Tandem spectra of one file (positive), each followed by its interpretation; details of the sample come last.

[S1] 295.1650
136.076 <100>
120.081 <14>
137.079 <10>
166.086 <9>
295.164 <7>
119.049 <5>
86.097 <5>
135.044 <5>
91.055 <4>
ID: Marker ions: 136.076 tyrosine immonium, 120.081 phenylalanine immonium. Neutral formula C15H22N2O4 ([M+H]+); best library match H-Tyr-Leu-OH, SMILES CC(C)CC(NC(=O)C(N)Cc1ccc(O)cc1)C(=O)O. No standard was run, so an isomer is possible. Class: Organic acids and derivatives > Carboxylic acids and derivatives. Observed at 101 s.

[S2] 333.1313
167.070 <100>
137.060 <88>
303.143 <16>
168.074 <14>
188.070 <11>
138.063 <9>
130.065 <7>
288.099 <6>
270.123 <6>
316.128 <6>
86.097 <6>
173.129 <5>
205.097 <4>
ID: Main product ions: 167.070 C9H11O3+, 137.060 C8H9O2+. Ion formula C18H21O6+; adduct and structure open. Estimated probability 1.00. Observed at 102 s.

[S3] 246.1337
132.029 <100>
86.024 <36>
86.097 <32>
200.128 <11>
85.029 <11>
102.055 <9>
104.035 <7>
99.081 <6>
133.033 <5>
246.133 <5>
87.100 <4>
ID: Peaks explained: 200.128 C10H18NO3+, 132.029 C4H6NO4+, 102.055 C4H8NO2+, 86.097 C5H12N+, 86.024 C3H4NO2+, 85.029 C4H5O2+. Ion C11H20NO5+, likely [M+H]+ of C11H19NO5; structure open. Likely class: Carboxylic acids and derivatives. Estimated probability 0.98. Observed at 104 s.
Candidates for C11H19NO5 [M+H]+, with the chance of each: CCCCCC(=O)CC(NCC(=O)O)C(=O)O (in silico), p=20% | something else, p=80%

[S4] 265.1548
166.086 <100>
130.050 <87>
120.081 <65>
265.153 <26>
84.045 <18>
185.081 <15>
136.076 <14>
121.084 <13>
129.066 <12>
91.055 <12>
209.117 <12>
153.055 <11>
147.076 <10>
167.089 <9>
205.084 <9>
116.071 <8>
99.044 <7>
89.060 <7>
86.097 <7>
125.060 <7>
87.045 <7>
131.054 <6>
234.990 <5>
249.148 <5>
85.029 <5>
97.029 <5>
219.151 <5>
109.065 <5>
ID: Assigned ions: 166.086 C9H12NO2+, 130.050 C5H8NO3+, 120.081 C8H10N+, 84.045 C4H6NO+. Best ion formula, uncertain: C14H21N2O3+. Estimated probability 0.72. Observed at 108 s.

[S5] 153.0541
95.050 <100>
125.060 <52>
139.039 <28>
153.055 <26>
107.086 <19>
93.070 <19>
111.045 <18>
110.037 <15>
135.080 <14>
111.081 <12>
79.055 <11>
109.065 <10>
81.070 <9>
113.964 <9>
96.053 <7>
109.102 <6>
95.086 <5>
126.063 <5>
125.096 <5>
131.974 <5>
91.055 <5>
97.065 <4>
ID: Fragments: 139.039 C7H7O3+, 125.060 C7H9O2+, 95.050 C6H7O+. Ion formula C8H9O3+; adduct and structure open. May be an in-source fragment. Estimated probability 1.00. Observed at 111 s.

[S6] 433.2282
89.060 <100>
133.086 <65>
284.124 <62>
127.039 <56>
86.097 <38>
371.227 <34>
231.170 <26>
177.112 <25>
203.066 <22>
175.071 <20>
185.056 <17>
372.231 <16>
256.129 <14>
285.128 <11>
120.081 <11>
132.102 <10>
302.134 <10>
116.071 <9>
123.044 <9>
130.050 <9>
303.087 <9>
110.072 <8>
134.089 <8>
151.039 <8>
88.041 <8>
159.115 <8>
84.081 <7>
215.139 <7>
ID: Assigned ions: 284.124 C12H18N3O5+, 133.086 C6H13O3+, 127.039 C6H7O3+, 89.060 C4H9O2+. Ion C18H33N4O8+, likely [M+H]+ of C18H32N4O8; structure open. Estimated probability 0.94. Observed at 118 s.

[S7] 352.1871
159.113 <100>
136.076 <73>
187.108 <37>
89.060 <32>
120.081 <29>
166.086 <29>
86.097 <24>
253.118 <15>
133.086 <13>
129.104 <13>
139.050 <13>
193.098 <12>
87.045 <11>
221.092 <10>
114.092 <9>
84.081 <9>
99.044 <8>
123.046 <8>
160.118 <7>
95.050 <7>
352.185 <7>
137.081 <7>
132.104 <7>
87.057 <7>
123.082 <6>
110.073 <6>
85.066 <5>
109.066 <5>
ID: Main product ions: 159.113 C7H15N2O2+, 136.076 C8H10NO+. Ion C17H26N3O5+, likely [M+H]+ of C17H25N3O5; structure open. Estimated probability 0.93. Observed at 127 s.

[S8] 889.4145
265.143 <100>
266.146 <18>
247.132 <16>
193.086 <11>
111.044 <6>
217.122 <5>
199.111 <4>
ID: No confident match or formula. Observed at 130 s.

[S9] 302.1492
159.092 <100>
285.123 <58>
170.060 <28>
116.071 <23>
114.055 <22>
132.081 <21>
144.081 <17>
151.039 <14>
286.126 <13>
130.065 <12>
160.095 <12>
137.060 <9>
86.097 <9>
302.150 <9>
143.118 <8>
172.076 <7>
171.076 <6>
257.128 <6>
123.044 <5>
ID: Fragments: 285.123 C16H17N2O3+, 170.060 C11H8NO+, 159.092 C10H11N2+, 132.081 C9H10N+. Formula C16H19N3O3, ion [M+H]+. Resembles trp-pro (NC(Cc1c[nH]c2ccccc12)C(=O)N1CCCC1C(=O)O) but not peak for peak; possibly an isomer. Belongs to Carboxylic acids and derivatives. Observed at 130 s.

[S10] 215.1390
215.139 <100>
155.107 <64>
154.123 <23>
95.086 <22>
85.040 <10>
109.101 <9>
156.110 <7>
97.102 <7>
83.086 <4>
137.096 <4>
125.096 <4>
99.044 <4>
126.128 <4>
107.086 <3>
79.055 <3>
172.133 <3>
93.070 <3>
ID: Assigned ions: 155.107 C9H15O2+, 154.123 C9H16NO+, 95.086 C7H11+. Best ion formula, uncertain: C10H19N2O3+. Estimated probability 0.83. Observed at 132 s.

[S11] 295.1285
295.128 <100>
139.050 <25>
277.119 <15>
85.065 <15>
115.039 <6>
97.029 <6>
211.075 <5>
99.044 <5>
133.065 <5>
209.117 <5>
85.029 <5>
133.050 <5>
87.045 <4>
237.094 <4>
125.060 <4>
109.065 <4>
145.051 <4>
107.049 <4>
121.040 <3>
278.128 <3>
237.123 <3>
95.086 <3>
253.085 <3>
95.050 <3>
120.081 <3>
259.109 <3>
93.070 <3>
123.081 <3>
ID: Assigned ions: 277.119 C14H17N2O4+, 139.050 C6H7N2O2+, 115.039 C5H7O3+, 99.044 C5H7O2+, 97.029 C5H5O2+, 85.065 C5H9O+. Ion C14H19N2O5+, likely [M+H]+ of C14H18N2O5; structure open. Estimated probability 0.77. Observed at 132 s.

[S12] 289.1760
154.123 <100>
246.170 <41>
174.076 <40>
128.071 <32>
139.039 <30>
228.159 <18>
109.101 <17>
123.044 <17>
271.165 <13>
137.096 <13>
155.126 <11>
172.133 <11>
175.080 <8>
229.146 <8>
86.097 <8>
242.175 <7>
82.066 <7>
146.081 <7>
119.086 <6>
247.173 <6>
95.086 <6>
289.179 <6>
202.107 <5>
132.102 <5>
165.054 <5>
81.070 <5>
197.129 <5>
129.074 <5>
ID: Fragments: 246.170 C12H24NO4+, 228.159 C12H22NO3+, 174.076 C7H12NO4+, 154.123 C9H16NO+, 139.039 C7H7O3+, 128.071 C6H10NO2+. Ion C13H25N2O5+, likely [M+H]+ of C13H24N2O5; structure open. Estimated probability 0.77. Observed at 134 s.

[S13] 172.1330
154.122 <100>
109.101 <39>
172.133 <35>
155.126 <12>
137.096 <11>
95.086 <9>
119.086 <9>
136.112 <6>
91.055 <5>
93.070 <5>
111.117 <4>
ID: Main product ions: 154.122 C9H16NO+, 137.096 C9H13O+, 109.101 C8H13+. Ion formula C9H18NO2+; adduct and structure open. Estimated probability 1.00. Observed at 135 s.

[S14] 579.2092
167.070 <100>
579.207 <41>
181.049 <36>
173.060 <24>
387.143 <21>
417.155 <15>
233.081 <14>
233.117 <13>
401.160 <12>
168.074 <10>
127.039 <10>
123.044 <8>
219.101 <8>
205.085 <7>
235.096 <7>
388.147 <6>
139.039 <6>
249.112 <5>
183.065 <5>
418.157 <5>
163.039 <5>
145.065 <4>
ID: Main product ions: 181.049 C9H9O4+, 167.070 C9H11O3+. Ion formula C28H35O13+; adduct and structure open. Likely class: Lignan glycosides. Estimated probability 1.00. Observed at 142 s.
Candidates for C28H36O14 [M+H-H2O]+, with the chance of each: COc1cc(C2OCC3(OC4OC(CO)C(O)C(O)C4O)C(c4cc(OC)c(O)c(OC)c4)OCC23)cc(OC)c1O, p=15% | something else, p=85%

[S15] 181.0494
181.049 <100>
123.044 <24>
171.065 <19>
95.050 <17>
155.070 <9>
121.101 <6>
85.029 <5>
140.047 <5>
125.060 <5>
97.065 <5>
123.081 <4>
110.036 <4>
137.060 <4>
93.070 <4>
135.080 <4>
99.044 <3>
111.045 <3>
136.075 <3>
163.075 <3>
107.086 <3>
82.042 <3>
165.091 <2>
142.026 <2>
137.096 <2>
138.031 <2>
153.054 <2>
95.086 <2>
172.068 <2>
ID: Ion formula C9H9O4+; adduct and structure open. May be an in-source fragment. Estimated probability 1.00. Observed at 143 s.

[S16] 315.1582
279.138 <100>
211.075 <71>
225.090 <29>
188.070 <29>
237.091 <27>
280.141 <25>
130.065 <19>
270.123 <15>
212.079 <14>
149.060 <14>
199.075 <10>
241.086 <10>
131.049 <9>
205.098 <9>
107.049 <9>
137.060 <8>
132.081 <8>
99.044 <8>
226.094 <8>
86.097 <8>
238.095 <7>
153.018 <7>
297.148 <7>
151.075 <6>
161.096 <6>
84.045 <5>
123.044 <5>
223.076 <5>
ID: Peaks explained: 279.138 C19H19O2+, 237.091 C16H13O2+, 225.090 C15H13O2+, 211.075 C14H11O2+. Ion C19H23O4+, likely [M+H]+ of C19H22O4; structure open. Estimated probability 0.92. Observed at 144 s.
Candidates for C19H22O4 [M+H]+, with the chance of each: Oc1ccc2cc1Oc1ccc(cc1)CCC(O)CC(O)CC2, p=7% | Oc1ccc2cc1-c1cc(ccc1O)CCC(O)CC(O)CC2, p=4% | something else, p=89%

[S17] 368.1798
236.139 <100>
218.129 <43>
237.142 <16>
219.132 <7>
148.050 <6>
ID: Main product ions: 236.139 C12H18N3O2+, 218.129 C12H16N3O+, 148.050 C7H6N3O+. Ion C17H26N3O6+, likely [M+H]+ of C17H25N3O6; structure open. Likely class: Pyrimidine nucleosides. Estimated probability 0.93. Observed at 149 s.
Candidates for C17H25N3O6 [M+H]+, with the chance of each: CCCCCC(O)c1cnc2ccn(C3OC(CO)C(O)C3O)c(=O)n12 (in silico), p=15% | something else, p=85%

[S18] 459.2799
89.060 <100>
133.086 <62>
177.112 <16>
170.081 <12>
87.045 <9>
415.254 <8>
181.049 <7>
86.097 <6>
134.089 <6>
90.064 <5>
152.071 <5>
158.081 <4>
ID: Main product ions: 415.254 C18H39O10+, 181.049 C9H9O4+, 177.112 C8H17O4+, 133.086 C6H13O3+, 89.060 C4H9O2+, 87.045 C4H7O2+. Ion formula C20H43O11+; adduct and structure open. Likely class: Organooxygen compounds. Estimated probability 0.99. Observed at 156 s.

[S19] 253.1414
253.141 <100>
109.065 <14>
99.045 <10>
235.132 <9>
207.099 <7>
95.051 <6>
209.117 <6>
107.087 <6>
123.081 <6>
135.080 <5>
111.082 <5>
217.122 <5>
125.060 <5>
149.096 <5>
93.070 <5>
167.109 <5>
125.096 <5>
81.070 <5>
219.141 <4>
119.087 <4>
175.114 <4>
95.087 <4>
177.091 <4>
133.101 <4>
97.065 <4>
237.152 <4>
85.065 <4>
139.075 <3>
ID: Fragments: 235.132 C14H19O3+, 217.122 C14H17O2+, 135.080 C9H11O+, 123.081 C8H11O+, 109.065 C7H9O+, 99.045 C5H7O2+. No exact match. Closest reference: artemisinin, CC1CCC2C(C)C(=O)OC3OC4(C)CCC1C32OO4 ([M+H-H2O]+ 265.1434), shifted by -12.0000 (-C). Ion formula C14H21O4+. Treat the relationship as a lead only. Observed at 161 s.

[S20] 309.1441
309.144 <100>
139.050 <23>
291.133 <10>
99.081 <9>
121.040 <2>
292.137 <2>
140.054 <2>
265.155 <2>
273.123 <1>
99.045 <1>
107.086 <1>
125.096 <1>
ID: Main product ions: 291.133 C15H19N2O4+, 273.123 C15H17N2O3+, 265.155 C14H21N2O3+, 139.050 C6H7N2O2+, 121.040 C6H5N2O+, 99.081 C6H11O+. Formula only (level 4): ion C15H21N2O5+; adduct uncertain. Observed at 161 s.

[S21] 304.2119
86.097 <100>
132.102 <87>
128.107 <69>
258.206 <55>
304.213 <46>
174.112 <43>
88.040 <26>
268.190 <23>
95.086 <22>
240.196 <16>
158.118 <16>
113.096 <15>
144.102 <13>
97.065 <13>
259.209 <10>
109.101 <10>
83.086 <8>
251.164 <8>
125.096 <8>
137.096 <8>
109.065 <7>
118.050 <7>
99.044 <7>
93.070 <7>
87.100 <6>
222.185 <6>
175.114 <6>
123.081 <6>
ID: Main product ions: 132.102 C6H14NO2+, 86.097 C5H12N+. Ion C15H30NO5+, likely [M+H]+ of C15H29NO5; structure open. Likely class: Carboxylic acids and derivatives. Estimated probability 0.98. Observed at 164 s.

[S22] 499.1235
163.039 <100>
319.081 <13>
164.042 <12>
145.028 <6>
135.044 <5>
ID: Peaks explained: 319.081 C16H15O7+, 163.039 C9H7O3+, 145.028 C9H5O2+. Putatively Isochlorogenic acid A (C25H24O12, [M+H-H2O]+): O=C(C=Cc1ccc(O)c(O)c1)OC1CC(O)(C(=O)O)CC(OC(=O)C=Cc2ccc(O)c(O)c2)C1O Alternative with the same formula: Cynarin (O=C(C=Cc1ccc(O)c(O)c1)OC1CC(OC(=O)C=Cc2ccc(O)c(O)c2)(C(=O)O)CC(O)C1O). Class: Organic oxygen compounds / Organooxygen compounds. Observed at 168 s.

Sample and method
Listed for the study as a whole: Homo sapiens, environmental samples
Acquired on: Orbitrap (Q-Exactive)
Study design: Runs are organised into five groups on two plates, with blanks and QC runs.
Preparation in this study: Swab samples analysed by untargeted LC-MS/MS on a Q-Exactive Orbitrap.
Sample: material: swab
